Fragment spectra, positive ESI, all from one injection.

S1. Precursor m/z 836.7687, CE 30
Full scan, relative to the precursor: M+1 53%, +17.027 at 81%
71.0852 601 C5H11+
81.0695 358 C6H9+
83.0854 336 C6H11+
85.1009 324 C6H13+
95.0854 426 C7H11+
97.1009 328 C7H13+
537.4879 296 C34H65O4+
551.4949 292
563.5013 999 C36H67O4+
577.5187 402 C37H69O4+
ID: triacylglycerol; TG 49:1; C52H98O6; [M+NH4]+. Sum composition; the individual chains are not resolved. Eluted at 27.3 min.

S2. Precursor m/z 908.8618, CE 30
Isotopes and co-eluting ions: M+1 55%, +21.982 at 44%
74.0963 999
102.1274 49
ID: Ion formula C57H114NO6+; adduct and structure open. Class: Glycerolipids. Eluted at 27.1 min.

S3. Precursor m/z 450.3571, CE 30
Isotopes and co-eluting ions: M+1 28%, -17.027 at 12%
60.0807 999 C3H10N+
92.0121 31
149.0228 92 C8H5O3+
ID: Ion formula C27H48NO4+; adduct and structure open. Eluted at 27.3 min.

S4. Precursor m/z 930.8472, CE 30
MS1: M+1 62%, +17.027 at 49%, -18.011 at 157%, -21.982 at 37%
71.0855 744 C5H11+
81.0698 999 C6H9+
83.0855 714 C6H11+
85.1012 766 C6H13+
95.0852 557 C7H11+
102.1278 644 C6H16N+
107.0850 437 C8H11+
109.1013 736 C8H13+
579.5273 500
629.5482 728 C39H74NaO4+
ID: Ion formula C57H113NNaO6+; adduct and structure open. Another ion of the same compound would help confirm this. Eluted at 27.3 min.

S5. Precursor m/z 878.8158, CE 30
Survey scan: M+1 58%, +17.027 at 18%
71.0854 511 C5H11+
74.0963 423
81.0698 461 C6H9+
83.0856 426 C6H11+
88.1120 436
95.0854 730 C7H11+
109.1009 351 C8H13+
577.5159 714 C37H69O4+
579.5316 999 C37H71O4+
605.5516 666
ID: Ion formula C55H108NO6+; adduct and structure open. Class: Glycerolipids. Eluted at 27.3 min.

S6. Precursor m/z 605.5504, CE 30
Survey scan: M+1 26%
57.0701 526 C4H9+
67.0542 570 C5H7+
69.0700 585 C5H9+
71.0856 416 C5H11+
81.0699 656 C6H9+
83.0852 408 C6H11+
95.0855 602 C7H11+
97.1013 593 C7H13+
109.1013 565 C8H13+
605.5474 999 C39H73O4+ precursor
ID: Ion formula C39H73O4+; adduct and structure open. Class: Glycerolipids. Eluted at 27.1 min.

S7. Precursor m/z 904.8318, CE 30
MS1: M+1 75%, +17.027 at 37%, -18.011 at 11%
71.0854 597 C5H11+
81.0697 806 C6H9+
83.0854 451 C6H11+
88.1117 449
92.0116 562
95.0851 999 C7H11+
102.1275 550
109.1007 443 C8H13+
603.5307 481
605.5461 539
ID: Ion formula C57H110NO6+; adduct and structure open. Eluted at 27.3 min.

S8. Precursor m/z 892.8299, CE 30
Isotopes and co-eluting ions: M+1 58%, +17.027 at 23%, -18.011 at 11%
69.0699 205 C5H9+
81.0699 199 C6H9+
83.0854 242 C6H11+
88.1118 999
92.0106 299
95.0856 320 C7H11+
109.1010 251 C8H13+
593.5468 366 C38H73O4+
605.5475 333 C39H73O4+
619.5646 292 C40H75O4+
ID: Ion formula C56H110NO6+; adduct and structure open. Class: Glycerolipids. Eluted at 27.0 min.

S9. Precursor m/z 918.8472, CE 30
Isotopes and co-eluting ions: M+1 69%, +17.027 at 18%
67.0541 312 C5H7+
69.0698 405 C5H9+
74.0963 999
81.0695 640 C6H9+
83.0854 500 C6H11+
95.0855 912 C7H11+
97.1008 429 C7H13+
109.1008 484 C8H13+
619.5672 874
647.5985 397
ID: Ion formula C58H112NO6+; adduct and structure open. Class: Glycerolipids. Eluted at 27.4 min.

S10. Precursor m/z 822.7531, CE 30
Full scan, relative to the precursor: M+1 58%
57.0700 993 C4H9+
71.0854 999 C5H11+
81.0696 414 C6H9+
83.0855 384 C6H11+
85.1009 704 C6H13+
95.0854 616 C7H11+
97.1008 270 C7H13+
109.1010 308 C8H13+
549.4829 991
551.4994 386
ID: Level 3: TG 48:1 | C51H96O6 | [M+NH4]+. Eluted at 27.3 min.

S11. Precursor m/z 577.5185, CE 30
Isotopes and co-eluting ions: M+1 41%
57.0699 997 C4H9+
67.0542 524 C5H7+
69.0698 723 C5H9+
71.0852 714 C5H11+
81.0695 718 C6H9+
83.0854 648 C6H11+
85.1009 437 C6H13+
95.0852 999 C7H11+
109.1008 583 C8H13+
577.5178 832 C37H69O4+ precursor
ID: Ion formula C37H69O4+; adduct and structure open. Class: Glycerolipids. Eluted at 27.2 min.

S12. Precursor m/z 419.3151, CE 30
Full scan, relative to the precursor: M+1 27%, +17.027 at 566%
57.0700 439 C4H9+
71.0854 910 C5H11+
85.1008 348 C6H13+
92.0070 157
92.0128 94
149.0227 999 C8H5O3+
ID: Ion formula C26H43O4+; adduct and structure open. Class: Benzene and substituted derivatives. Eluted at 27.3 min.

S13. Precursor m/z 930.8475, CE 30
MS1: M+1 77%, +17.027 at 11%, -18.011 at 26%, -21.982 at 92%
67.0542 363 C5H7+
71.0854 425 C5H11+
81.0694 284 C6H9+
92.0089 735
93.0698 331 C7H9+
95.0852 439 C7H11+
107.0850 310 C8H11+
271.2421 293 C20H31+
341.3041 532 C21H41O3+
607.5623 999 C39H75O4+
ID: Ion C59H112NO6+, likely [M+NH4]+ of C59H108O6; structure open. Eluted at 27.5 min.

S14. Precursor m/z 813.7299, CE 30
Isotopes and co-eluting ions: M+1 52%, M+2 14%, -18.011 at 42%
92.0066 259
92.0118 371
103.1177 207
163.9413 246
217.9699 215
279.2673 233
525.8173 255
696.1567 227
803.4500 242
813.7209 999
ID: No annotation. Eluted at 27.3 min.

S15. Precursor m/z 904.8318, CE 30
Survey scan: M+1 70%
67.0542 382 C5H7+
69.0697 297 C5H9+
71.0854 402 C5H11+
81.0697 659 C6H9+
83.0853 365 C6H11+
95.0854 780 C7H11+
97.1009 340 C7H13+
109.1008 421 C8H13+
603.5327 635 C39H71O4+
605.5486 999 C39H73O4+
ID: Ion formula C57H110NO6+; adduct and structure open. Class: Glycerolipids. Eluted at 27.2 min.

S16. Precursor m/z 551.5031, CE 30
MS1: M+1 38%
57.0700 999 C4H9+
67.0542 222 C5H7+
71.0854 896 C5H11+
81.0697 338 C6H9+
83.0852 370 C6H11+
85.1010 542 C6H13+
95.0851 595 C7H11+
109.1008 347 C8H13+
239.2362 212 C16H31O+
551.5010 666 C35H67O4+ precursor
ID: Ion formula C35H67O4+; adduct and structure open. Class: Glycerolipids. Eluted at 27.3 min.

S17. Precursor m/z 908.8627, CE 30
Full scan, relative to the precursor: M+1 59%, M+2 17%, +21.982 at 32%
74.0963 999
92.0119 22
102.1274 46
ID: Ion formula C57H114NO6+; adduct and structure open. Class: Glycerolipids. Eluted at 27.2 min.

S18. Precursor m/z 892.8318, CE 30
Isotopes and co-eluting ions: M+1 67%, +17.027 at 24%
71.0855 495 C5H11+
81.0697 643 C6H9+
83.0852 579 C6H11+
88.1118 999
95.0853 857 C7H11+
97.1010 480 C7H13+
109.1009 528 C8H13+
591.5336 722 C38H71O4+
593.5468 947 C38H73O4+
605.5483 596 C39H73O4+
ID: Ion formula C56H110NO6+; adduct and structure open. Class: Glycerolipids. Eluted at 27.2 min.

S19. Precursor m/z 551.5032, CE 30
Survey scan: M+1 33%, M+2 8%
57.0337 172 C3H5O+
57.0700 999 C4H9+
71.0854 893 C5H11+
81.0697 310 C6H9+
83.0854 209 C6H11+
85.1009 547 C6H13+
95.0854 434 C7H11+
97.1008 191 C7H13+
109.1007 235 C8H13+
551.4994 415 C35H67O4+ precursor
ID: Ion formula C35H67O4+; adduct and structure open. Eluted at 27.2 min.

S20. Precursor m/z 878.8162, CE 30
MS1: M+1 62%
71.0854 424 C5H11+
81.0697 374 C6H9+
83.0854 290 C6H11+
85.1009 295 C6H13+
95.0854 484 C7H11+
97.1010 244 C7H13+
109.1008 335 C8H13+
577.5191 999 C37H69O4+
579.5325 674 C37H71O4+
605.5494 702 C39H73O4+
ID: [M+NH4]+ of TG 52:1, C55H104O6 (rule-based lipid annotation). Eluted at 27.1 min.

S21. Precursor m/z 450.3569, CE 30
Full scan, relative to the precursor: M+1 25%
60.0807 999 C3H10N+
71.0854 32
92.0119 61
144.0656 21
149.0226 100 C8H5O3+
167.0340 22
ID: Ion formula C27H48NO4+; adduct and structure open. Eluted at 27.0 min.

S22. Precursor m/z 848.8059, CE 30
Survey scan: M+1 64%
69.0698 596 C5H9+
71.0852 999 C5H11+
81.0696 505 C6H9+
83.0855 604 C6H11+
85.1009 757 C6H13+
95.0853 495 C7H11+
97.1009 461 C7H13+
549.5242 335 C36H69O3+
575.5018 314
577.5150 339
ID: Ion formula C54H106NO5+; adduct and structure open. Another ion of the same compound would help confirm this. Eluted at 27.1 min.

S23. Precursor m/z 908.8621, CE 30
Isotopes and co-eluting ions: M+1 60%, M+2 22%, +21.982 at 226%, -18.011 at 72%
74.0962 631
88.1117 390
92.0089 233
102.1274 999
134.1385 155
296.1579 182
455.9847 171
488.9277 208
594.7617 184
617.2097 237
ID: Ion formula C57H114NO6+; adduct and structure open. Eluted at 27.3 min.

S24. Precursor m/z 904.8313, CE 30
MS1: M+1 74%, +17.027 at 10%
67.0541 281 C5H7+
69.0697 288 C5H9+
81.0697 394 C6H9+
83.0854 317 C6H11+
95.0854 481 C7H11+
97.1009 282 C7H13+
109.1007 292 C8H13+
603.5331 484 C39H71O4+
605.5477 999 C39H73O4+
633.5761 245
ID: [M+NH4]+ of TG 54:2, C57H106O6 (rule-based lipid annotation). Sum composition; the individual chains are not resolved. Eluted at 27.1 min.

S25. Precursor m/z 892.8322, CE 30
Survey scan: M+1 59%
71.0852 751 C5H11+
81.0695 756 C6H9+
83.0853 616 C6H11+
85.1009 586 C6H13+
95.0851 999 C7H11+
109.1008 599 C8H13+
591.5321 792 C38H71O4+
593.5476 584 C38H73O4+
605.5497 868 C39H73O4+
619.5654 829 C40H75O4+
ID: Ion formula C56H110NO6+; adduct and structure open. Class: Glycerolipids. Eluted at 27.3 min.

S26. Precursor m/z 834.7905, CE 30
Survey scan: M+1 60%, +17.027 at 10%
67.0542 147 C5H7+
69.0697 278 C5H9+
71.0853 292 C5H11+
81.0695 301 C6H9+
83.0853 287 C6H11+
95.0855 472 C7H11+
97.1011 211 C7H13+
109.1006 231 C8H13+
240.2673 220 C16H34N+
577.5188 999 C37H69O4+
ID: Ion formula C53H104NO5+; adduct and structure open. Eluted at 27.1 min.

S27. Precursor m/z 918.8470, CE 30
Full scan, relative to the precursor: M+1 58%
69.0698 567 C5H9+
71.0852 448 C5H11+
81.0694 713 C6H9+
83.0854 679 C6H11+
95.0853 999 C7H11+
97.1007 438 C7H13+
102.1274 497
109.1009 479 C8H13+
619.5650 972 C40H75O4+
645.5778 592 C42H77O4+
ID: Ion formula C58H112NO6+; adduct and structure open. Class: Glycerolipids. Eluted at 27.2 min.

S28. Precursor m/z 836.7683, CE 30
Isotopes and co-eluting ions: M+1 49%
71.0855 408 C5H11+
81.0697 291 C6H9+
85.1008 231 C6H13+
92.0091 400
95.0854 318 C7H11+
109.1008 274 C8H13+
549.4866 278 C35H65O4+
563.4999 999 C36H67O4+
565.5190 198 C36H69O4+
577.5171 350 C37H69O4+
ID: [M+NH4]+ of TG 49:1, C52H98O6 (rule-based lipid annotation). Eluted at 27.1 min.

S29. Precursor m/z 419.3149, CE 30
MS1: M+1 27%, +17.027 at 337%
57.0700 437 C4H9+
71.0854 993 C5H11+
78.9416 70
85.1009 504 C6H13+
92.0103 364
149.0228 999 C8H5O3+
161.8378 66
209.2173 79
372.2765 83
ID: Ion formula C26H43O4+; adduct and structure open. Class: Benzene and substituted derivatives. Eluted at 27.1 min.

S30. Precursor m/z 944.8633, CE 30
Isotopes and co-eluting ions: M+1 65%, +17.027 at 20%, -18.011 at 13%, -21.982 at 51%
67.0541 393 C5H7+
69.0699 607 C5H9+
81.0701 615 C6H9+
83.0857 600 C6H11+
88.1121 400
92.0119 766
95.0856 999 C7H11+
97.1013 401 C7H13+
109.1012 364 C8H13+
659.5929 479
ID: Ion formula C60H114NO6+; adduct and structure open. Class: Glycerolipids. Eluted at 27.4 min.

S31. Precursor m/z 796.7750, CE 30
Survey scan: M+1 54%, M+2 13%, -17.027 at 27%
57.0335 365 C3H5O+
57.0700 939 C4H9+
71.0854 999 C5H11+
83.0854 97 C6H11+
85.1009 719 C6H13+
95.0854 158 C7H11+
523.5114 340
537.4913 129
537.5245 129 C35H69O3+
551.4996 136
ID: Ion C50H102NO5+, likely [M+NH4]+ of C50H98O5; structure open. Class: Glycerolipids. Eluted at 27.2 min.

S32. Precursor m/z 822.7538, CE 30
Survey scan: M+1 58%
57.0700 254 C4H9+
69.0698 158 C5H9+
71.0854 245 C5H11+
81.0695 265 C6H9+
83.0853 208 C6H11+
85.1009 164 C6H13+
95.0854 352 C7H11+
109.1010 167 C8H13+
549.4867 999 C35H65O4+
551.5015 448 C35H67O4+
ID: Lipid: TG 48:1 (C51H96O6, [M+NH4]+). Eluted at 27.4 min.

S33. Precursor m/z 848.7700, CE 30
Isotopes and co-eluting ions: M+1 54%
69.0698 555 C5H9+
81.0697 762 C6H9+
83.0854 620 C6H11+
95.0854 999 C7H11+
97.1007 490 C7H13+
109.1007 523 C8H13+
121.1010 490 C9H13+
549.4873 796 C35H65O4+
575.5001 812 C37H67O4+
577.5193 742 C37H69O4+
ID: [M+NH4]+ of TG 50:2, C53H98O6 (rule-based lipid annotation). Sum composition; the individual chains are not resolved. Eluted at 27.4 min.

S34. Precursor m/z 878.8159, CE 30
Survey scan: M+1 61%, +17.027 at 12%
71.0854 585 C5H11+
81.0695 516 C6H9+
83.0854 524 C6H11+
85.1010 391 C6H13+
95.0854 691 C7H11+
109.1008 456 C8H13+
577.5192 999 C37H69O4+
579.5323 976 C37H71O4+
605.5484 718 C39H73O4+
607.5623 583 C39H75O4+
ID: Ion formula C55H108NO6+; adduct and structure open. Class: Glycerolipids. Eluted at 27.2 min.

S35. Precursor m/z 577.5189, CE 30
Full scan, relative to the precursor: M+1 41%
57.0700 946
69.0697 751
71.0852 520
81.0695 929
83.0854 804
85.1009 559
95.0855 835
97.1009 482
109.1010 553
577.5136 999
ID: Unassigned. Eluted at 27.4 min.

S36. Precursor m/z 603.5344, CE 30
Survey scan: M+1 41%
67.0541 609 C5H7+
69.0697 818 C5H9+
81.0698 719 C6H9+
83.0852 559 C6H11+
95.0855 952 C7H11+
97.1009 734 C7H13+
109.1009 575 C8H13+
111.1168 377 C8H15+
121.1009 442 C9H13+
603.5305 999 C39H71O4+ precursor
ID: Ion formula C39H71O4+; adduct and structure open. Class: Glycerolipids. Eluted at 27.4 min.

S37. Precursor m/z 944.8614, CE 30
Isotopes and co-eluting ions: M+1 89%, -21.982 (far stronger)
69.0697 319 C5H9+
81.0695 505 C6H9+
83.0851 351 C6H11+
92.0069 421
95.0854 650 C7H11+
97.1009 294 C7H13+
109.1009 417 C8H13+
121.1013 226 C9H13+
603.5319 206 C39H71O4+
645.5806 999 C42H77O4+
ID: Ion C60H114NO6+, likely [M+NH4]+ of C60H110O6; structure open. Class: Glycerolipids. Eluted at 27.1 min.

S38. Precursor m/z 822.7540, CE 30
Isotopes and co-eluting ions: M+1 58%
57.0700 176 C4H9+
71.0855 159 C5H11+
81.0698 174 C6H9+
83.0853 141 C6H11+
95.0853 204 C7H11+
97.1011 111 C7H13+
109.1009 129 C8H13+
239.2368 114 C16H31O+
549.4863 999 C35H65O4+
551.5010 440 C35H67O4+
ID: Level 3: TG 48:1 | C51H96O6 | [M+NH4]+. Eluted at 27.5 min.

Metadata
Sample origin: Mus musculus
MS platform: Thermo Q Exactive Orbitrap
Preparation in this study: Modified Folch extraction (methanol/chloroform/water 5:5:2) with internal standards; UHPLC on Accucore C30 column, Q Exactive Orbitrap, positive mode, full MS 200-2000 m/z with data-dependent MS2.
Sample: treatment: even-chain fatty acid mix (FA 16:0, FA 16:1(9Z)); genotype: wild type; dose: 100 uM; material: differentiated adipocytes (cultured cells); time: 96 h; strain: 3T3-L1
Dataset: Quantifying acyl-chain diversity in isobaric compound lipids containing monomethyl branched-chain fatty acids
